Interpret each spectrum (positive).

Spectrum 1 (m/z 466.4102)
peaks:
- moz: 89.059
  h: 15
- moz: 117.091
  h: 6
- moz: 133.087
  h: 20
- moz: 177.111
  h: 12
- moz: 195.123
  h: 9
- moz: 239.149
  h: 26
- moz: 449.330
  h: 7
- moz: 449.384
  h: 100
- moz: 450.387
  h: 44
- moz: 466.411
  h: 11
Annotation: The ion is C25H56NO6+. Likely class: Organooxygen compounds. Confidence 0.99. Retention 478 s.
Annotated peaks: 466.411 precursor | 449.384 C25H53O6+ loss of NH3 | 239.149 C10H23O6+ | 195.123 C8H19O5+ | 117.091 C6H13O2+

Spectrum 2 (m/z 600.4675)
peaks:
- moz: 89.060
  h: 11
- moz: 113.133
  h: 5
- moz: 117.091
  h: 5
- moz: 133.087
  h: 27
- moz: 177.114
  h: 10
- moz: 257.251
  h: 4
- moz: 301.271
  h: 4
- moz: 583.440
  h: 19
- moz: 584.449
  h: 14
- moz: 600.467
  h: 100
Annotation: The ion is C30H66NO10+. Likely class: Organooxygen compounds. Confidence 1.00. Retention 408 s.
Annotated peaks: 600.467 precursor | 583.440 C30H63O10+ loss of NH3 | 301.271 C18H37O3+ | 133.087 C6H13O3+ | 117.091 C6H13O2+ | 113.133 C8H17+ | 89.060 C4H9O2+

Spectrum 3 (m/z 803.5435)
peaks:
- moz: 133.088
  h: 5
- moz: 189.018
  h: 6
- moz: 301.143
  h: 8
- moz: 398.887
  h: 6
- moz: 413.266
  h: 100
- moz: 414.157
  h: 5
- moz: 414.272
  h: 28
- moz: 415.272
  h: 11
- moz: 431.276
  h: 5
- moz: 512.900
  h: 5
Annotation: The ion is C48H76NaO8+. Likely class: Steroids and steroid derivatives. Confidence 0.96. Retention 521 s.

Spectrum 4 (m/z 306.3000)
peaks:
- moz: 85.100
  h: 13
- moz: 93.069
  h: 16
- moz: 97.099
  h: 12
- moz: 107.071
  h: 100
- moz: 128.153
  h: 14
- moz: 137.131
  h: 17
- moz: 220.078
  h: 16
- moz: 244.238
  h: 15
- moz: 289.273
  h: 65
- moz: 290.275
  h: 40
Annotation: The ion is C17H40NO3+. This ion alone may not settle the call. Confidence 0.91. Retention 438 s.
Annotated peaks: 289.273 C17H37O3+ loss of NH3 | 137.131 C10H17+ | 107.071 C4H11O3+ | 93.069 C7H9+ | 85.100 C6H13+

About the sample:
Sample origin: Homo sapiens
Acquired on: maXis
Clinical group: healthy
Treatment: personal products resumed
Time: week 9
Material: skin swab, Face
Method: C18 positive ESI, maXis Q-TOF
Dataset: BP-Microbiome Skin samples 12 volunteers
